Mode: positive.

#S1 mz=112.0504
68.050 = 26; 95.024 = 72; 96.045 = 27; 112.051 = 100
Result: C4H6N3O+; most likely C4H5N3O as [M+H]+. No structure assigned. Confidence 0.90. tR 25.6 min. Collision energy 53.
Chance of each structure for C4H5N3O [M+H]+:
  Cytosine, N=c1ccnc(O)[nH]1 0.27
  3H-pyrazole-5-carboxamide, NC(=O)C1=CCN=N1 0.03
  none of these 0.70
Peaks:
  112.051 C4H6N3O+ precursor
  95.024 C4H3N2O+ (loss of NH3)

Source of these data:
Source: Rattus norvegicus
Mass spectrometer: Thermo Q Exactive Orbitrap
Study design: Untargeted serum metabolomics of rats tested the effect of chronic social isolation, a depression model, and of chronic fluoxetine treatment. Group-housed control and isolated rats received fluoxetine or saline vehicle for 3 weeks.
Material: serum
Health: control (group housed)
Treatment: vehicle (saline)
Time: 3 weeks treatment
Sample: group: Control
Dataset: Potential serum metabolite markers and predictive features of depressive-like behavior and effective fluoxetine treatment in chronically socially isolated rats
